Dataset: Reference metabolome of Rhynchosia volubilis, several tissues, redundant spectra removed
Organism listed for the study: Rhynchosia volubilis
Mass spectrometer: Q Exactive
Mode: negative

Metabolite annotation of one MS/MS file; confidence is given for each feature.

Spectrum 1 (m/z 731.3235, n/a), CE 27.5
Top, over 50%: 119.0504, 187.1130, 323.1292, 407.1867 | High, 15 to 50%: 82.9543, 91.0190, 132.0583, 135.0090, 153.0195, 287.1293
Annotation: No annotation.

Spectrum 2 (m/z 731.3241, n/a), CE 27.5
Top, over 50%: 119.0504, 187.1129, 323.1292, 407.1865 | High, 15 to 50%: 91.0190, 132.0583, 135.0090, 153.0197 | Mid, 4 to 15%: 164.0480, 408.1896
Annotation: Unknown.

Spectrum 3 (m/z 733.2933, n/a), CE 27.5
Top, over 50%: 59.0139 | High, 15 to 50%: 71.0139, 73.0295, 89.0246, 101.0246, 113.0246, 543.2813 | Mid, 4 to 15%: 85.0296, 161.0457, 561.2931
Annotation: Best ion formula, uncertain: C33H49O18-. (p = 0.77).
Peaks: 561.2931 C27H45O12-; 543.2813 C27H43O11-; 161.0457 C6H9O5-; 113.0246 C5H5O3-; 101.0246 C4H5O3-; 89.0246 C3H5O3-; 85.0296 C4H5O2-; 73.0295 C3H5O2-; 71.0139 C3H3O2-; 59.0139 C2H3O2-

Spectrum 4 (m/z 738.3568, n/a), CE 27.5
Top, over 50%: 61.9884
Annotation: Not annotated.

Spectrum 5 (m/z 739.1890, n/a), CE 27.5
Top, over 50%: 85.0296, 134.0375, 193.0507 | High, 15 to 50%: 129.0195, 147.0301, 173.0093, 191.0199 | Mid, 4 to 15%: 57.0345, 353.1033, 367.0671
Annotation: C36H35O17-; most likely C36H36O17 as [M-H]-. No structure assigned. (p = 0.98).
Peaks: 367.0671 C16H15O10-; 353.1033 C20H17O6-; 193.0507 C10H9O4-; 191.0199 C6H7O7-; 173.0093 C6H5O6-; 147.0301 C5H7O5-; 134.0375 C8H6O2-•; 129.0195 C5H5O4-; 85.0296 C4H5O2-; 57.0345 C3H5O-

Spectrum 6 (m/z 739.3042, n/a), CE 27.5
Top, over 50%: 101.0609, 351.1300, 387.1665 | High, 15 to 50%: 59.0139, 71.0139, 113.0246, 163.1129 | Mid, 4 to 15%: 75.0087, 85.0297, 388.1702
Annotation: Composition C32H51O19-; not identified further. (p = 0.95).
Peaks: 387.1665 C18H27O9-; 351.1300 C14H23O10-; 163.1129 C11H15O-; 113.0246 C5H5O3-; 101.0609 C5H9O2-; 85.0297 C4H5O2-; 75.0087 C2H3O3-; 71.0139 C3H3O2-; 59.0139 C2H3O2-

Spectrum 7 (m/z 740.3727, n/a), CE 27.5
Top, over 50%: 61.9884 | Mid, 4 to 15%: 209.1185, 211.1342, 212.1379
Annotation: Not annotated.

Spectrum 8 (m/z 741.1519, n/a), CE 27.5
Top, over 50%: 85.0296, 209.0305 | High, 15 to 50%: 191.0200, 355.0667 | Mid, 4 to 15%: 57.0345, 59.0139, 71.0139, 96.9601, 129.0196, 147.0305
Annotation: Best ion formula, uncertain: C31H33O21-. (p = 0.78).
Peaks: 355.0667 C15H15O10-; 209.0305 C6H9O8-; 191.0200 C6H7O7-; 147.0305 C5H7O5-; 129.0196 C5H5O4-; 85.0296 C4H5O2-; 71.0139 C3H3O2-; 59.0139 C2H3O2-; 57.0345 C3H5O-

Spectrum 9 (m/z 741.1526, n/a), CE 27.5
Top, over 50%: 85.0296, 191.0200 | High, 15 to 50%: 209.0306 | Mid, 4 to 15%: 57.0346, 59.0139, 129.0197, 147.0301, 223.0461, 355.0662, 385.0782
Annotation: Best ion formula, uncertain: C31H33O21-. (p = 0.78).
Peaks: 385.0782 C16H17O11-; 223.0461 C7H11O8-; 209.0306 C6H9O8-; 191.0200 C6H7O7-; 147.0301 C5H7O5-; 129.0197 C5H5O4-; 85.0296 C4H5O2-; 59.0139 C2H3O2-; 57.0346 C3H5O-

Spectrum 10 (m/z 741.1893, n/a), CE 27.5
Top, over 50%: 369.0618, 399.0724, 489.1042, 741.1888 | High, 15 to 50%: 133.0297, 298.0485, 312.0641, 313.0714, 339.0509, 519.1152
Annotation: C32H37O20-; most likely C32H38O20 as [M-H]-. No structure assigned. (p = 0.97).
Peaks: 741.1888 C32H37O20- precursor; 519.1152 C24H23O13-; 489.1042 C23H21O12-; 399.0724 C20H15O9-; 369.0618 C19H13O8-; 339.0509 C18H11O7-; 313.0714 C17H13O6-; 312.0641 C17H12O6-•; 298.0485 C16H10O6-•; 133.0297 C8H5O2-

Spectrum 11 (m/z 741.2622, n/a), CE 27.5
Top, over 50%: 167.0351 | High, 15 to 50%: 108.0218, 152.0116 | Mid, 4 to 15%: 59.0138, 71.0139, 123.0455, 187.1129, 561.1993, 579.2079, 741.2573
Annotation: Best ion formula, uncertain: C34H45O18-. (p = 0.81).
Peaks: 741.2573 C34H45O18- precursor; 579.2079 C28H35O13-; 561.1993 C28H33O12-; 187.1129 C13H15O-; 167.0351 C8H7O4-; 152.0116 C7H4O4-•; 123.0455 C7H7O2-; 108.0218 C6H4O2-•; 71.0139 C3H3O2-; 59.0138 C2H3O2-

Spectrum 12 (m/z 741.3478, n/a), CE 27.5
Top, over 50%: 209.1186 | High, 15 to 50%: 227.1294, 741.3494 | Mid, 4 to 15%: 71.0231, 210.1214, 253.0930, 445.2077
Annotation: Unknown.

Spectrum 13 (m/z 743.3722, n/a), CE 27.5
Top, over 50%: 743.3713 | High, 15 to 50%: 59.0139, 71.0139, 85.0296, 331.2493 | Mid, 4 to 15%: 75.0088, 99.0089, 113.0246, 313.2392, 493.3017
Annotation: Formula only (level 4): ion C33H59O18-; adduct uncertain.
Peaks: 743.3713 C33H59O18- precursor; 493.3017 C24H45O10-; 331.2493 C18H35O5-; 313.2392 C18H33O4-; 113.0246 C5H5O3-; 99.0089 C4H3O3-; 85.0296 C4H5O2-; 75.0088 C2H3O3-; 71.0139 C3H3O2-; 59.0139 C2H3O2-

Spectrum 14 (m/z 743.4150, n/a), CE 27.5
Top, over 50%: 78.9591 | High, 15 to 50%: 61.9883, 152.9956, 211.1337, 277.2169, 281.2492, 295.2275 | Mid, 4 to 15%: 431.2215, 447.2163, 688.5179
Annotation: Unknown.

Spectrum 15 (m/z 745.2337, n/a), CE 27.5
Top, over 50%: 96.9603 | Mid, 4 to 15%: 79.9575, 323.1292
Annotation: No annotation.

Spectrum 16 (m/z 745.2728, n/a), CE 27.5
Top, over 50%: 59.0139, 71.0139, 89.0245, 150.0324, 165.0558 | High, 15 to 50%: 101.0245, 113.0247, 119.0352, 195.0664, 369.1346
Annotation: C37H45O16-; most likely C37H46O16 as [M-H]-. No structure assigned. (p = 0.97).
Peaks: 369.1346 C21H21O6-; 195.0664 C10H11O4-; 165.0558 C9H9O3-; 150.0324 C8H6O3-•; 119.0352 C4H7O4-; 113.0247 C5H5O3-; 101.0245 C4H5O3-; 89.0245 C3H5O3-; 71.0139 C3H3O2-; 59.0139 C2H3O2-

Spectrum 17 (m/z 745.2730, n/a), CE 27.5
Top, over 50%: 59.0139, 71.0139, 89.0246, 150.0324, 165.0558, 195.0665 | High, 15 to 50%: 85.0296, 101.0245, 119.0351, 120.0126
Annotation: Composition C37H45O16-; not identified further. (p = 0.98).
Peaks: 195.0665 C10H11O4-; 165.0558 C9H9O3-; 150.0324 C8H6O3-•; 119.0351 C4H7O4-; 101.0245 C4H5O3-; 89.0246 C3H5O3-; 85.0296 C4H5O2-; 71.0139 C3H3O2-; 59.0139 C2H3O2-

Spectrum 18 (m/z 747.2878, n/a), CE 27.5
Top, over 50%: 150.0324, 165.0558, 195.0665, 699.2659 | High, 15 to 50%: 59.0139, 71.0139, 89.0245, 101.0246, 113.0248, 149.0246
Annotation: Composition C37H47O16-; not identified further. (p = 0.99).
Peaks: 699.2659 C36H43O14- (loss of CH4O2); 195.0665 C10H11O4-; 165.0558 C9H9O3-; 150.0324 C8H6O3-•; 149.0246 C8H5O3-; 113.0248 C5H5O3-; 101.0246 C4H5O3-; 89.0245 C3H5O3-; 71.0139 C3H3O2-; 59.0139 C2H3O2-

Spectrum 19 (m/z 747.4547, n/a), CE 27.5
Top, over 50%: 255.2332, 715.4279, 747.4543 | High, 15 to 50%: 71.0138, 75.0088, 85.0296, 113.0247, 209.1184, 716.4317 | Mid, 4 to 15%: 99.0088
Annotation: C38H67O14-; most likely C38H68O14 as [M-H]-. No structure assigned. (p = 0.94).
Peaks: 747.4543 C38H67O14- precursor; 715.4279 C37H63O13- (loss of CH4O); 255.2332 C16H31O2-; 209.1184 C12H17O3-; 113.0247 C5H5O3-; 99.0088 C4H3O3-; 85.0296 C4H5O2-; 75.0088 C2H3O3-; 71.0138 C3H3O2-

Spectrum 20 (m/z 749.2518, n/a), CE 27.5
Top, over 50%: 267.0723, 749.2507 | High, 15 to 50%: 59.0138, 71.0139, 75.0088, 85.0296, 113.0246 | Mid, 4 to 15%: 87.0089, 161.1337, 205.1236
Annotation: Ion C32H45O20-; neutral C32H46O20, RDBE 10; structure open.
Peaks: 749.2507 C32H45O20- precursor; 267.0723 C9H15O9-; 205.1236 C13H17O2-; 161.1337 C12H17-; 113.0246 C5H5O3-; 87.0089 C3H3O3-; 85.0296 C4H5O2-; 75.0088 C2H3O3-; 71.0139 C3H3O2-; 59.0138 C2H3O2-

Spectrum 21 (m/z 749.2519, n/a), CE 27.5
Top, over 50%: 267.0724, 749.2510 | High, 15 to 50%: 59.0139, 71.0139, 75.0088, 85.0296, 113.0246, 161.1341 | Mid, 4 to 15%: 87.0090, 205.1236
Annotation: Level 4: C32H45O20-.
Peaks: 749.2510 C32H45O20- precursor; 267.0724 C9H15O9-; 205.1236 C13H17O2-; 161.1341 C12H17-; 113.0246 C5H5O3-; 87.0090 C3H3O3-; 85.0296 C4H5O2-; 75.0088 C2H3O3-; 71.0139 C3H3O2-; 59.0139 C2H3O2-

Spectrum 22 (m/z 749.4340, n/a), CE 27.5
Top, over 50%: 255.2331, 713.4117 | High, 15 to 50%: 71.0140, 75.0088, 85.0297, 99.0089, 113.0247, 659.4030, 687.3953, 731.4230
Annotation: The ion is best explained as C37H65O15-.
Peaks: 731.4230 C37H63O14- (loss of H2O); 713.4117 C37H61O13- (loss of 2 H2O); 687.3953 C35H59O13- (loss of C2H6O2); 659.4030 C34H59O12- (loss of C3H6O3); 255.2331 C16H31O2-; 113.0247 C5H5O3-; 99.0089 C4H3O3-; 85.0297 C4H5O2-; 75.0088 C2H3O3-; 71.0140 C3H3O2-

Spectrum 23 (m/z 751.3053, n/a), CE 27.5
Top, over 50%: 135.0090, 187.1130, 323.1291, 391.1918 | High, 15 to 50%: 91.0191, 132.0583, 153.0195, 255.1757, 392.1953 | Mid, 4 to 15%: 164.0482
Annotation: Unknown.

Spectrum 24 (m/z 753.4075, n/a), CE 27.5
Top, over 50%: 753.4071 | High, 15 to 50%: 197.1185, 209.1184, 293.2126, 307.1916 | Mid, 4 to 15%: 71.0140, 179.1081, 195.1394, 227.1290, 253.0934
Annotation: Best ion formula, uncertain: C39H61O14-. (p = 0.56).
Peaks: 753.4071 C39H61O14- precursor; 307.1916 C18H27O4-; 293.2126 C18H29O3-; 253.0934 C9H17O8-; 227.1290 C12H19O4-; 209.1184 C12H17O3-; 197.1185 C11H17O3-; 195.1394 C12H19O2-; 179.1081 C11H15O2-; 71.0140 C3H3O2-

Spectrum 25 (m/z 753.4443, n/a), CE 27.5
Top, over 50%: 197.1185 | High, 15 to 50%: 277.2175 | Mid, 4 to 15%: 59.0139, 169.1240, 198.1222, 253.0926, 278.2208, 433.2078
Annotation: No annotation.

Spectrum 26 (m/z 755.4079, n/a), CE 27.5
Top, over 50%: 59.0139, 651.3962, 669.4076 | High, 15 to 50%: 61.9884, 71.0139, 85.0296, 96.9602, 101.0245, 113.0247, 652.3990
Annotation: Composition C35H63O17-; not identified further. (p = 0.93).
Peaks: 669.4076 C32H61O14- (loss of C3H2O3); 651.3962 C32H59O13-; 113.0247 C5H5O3-; 101.0245 C4H5O3-; 85.0296 C4H5O2-; 71.0139 C3H3O2-; 59.0139 C2H3O2-

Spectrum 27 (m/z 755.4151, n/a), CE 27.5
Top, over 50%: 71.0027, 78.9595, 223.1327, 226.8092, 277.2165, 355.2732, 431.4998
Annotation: Unknown.

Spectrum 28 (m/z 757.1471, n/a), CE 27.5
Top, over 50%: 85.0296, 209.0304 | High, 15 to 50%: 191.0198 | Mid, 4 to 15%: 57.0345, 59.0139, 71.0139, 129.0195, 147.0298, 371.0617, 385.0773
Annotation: Best ion formula, uncertain: C31H33O22-. (p = 0.80).
Peaks: 385.0773 C16H17O11-; 371.0617 C15H15O11-; 209.0304 C6H9O8-; 191.0198 C6H7O7-; 147.0298 C5H7O5-; 129.0195 C5H5O4-; 85.0296 C4H5O2-; 71.0139 C3H3O2-; 59.0139 C2H3O2-; 57.0345 C3H5O-

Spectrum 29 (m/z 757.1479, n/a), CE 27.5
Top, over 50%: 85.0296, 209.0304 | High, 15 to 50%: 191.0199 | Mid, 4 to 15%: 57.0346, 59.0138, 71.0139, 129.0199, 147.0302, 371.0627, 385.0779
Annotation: Best ion formula, uncertain: C31H33O22-. (p = 0.80).
Peaks: 385.0779 C16H17O11-; 371.0627 C15H15O11-; 209.0304 C6H9O8-; 191.0199 C6H7O7-; 147.0302 C5H7O5-; 129.0199 C5H5O4-; 85.0296 C4H5O2-; 71.0139 C3H3O2-; 59.0138 C2H3O2-; 57.0346 C3H5O-

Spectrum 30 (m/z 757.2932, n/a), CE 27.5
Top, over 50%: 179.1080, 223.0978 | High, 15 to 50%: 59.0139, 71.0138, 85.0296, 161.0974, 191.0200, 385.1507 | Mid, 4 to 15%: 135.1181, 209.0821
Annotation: Best ion formula, uncertain: C35H49O18-. (p = 0.57).
Peaks: 385.1507 C18H25O9-; 223.0978 C12H15O4-; 209.0821 C11H13O4-; 191.0200 C6H7O7-; 179.1080 C11H15O2-; 161.0974 C11H13O-; 135.1181 C10H15-; 85.0296 C4H5O2-; 71.0138 C3H3O2-; 59.0139 C2H3O2-
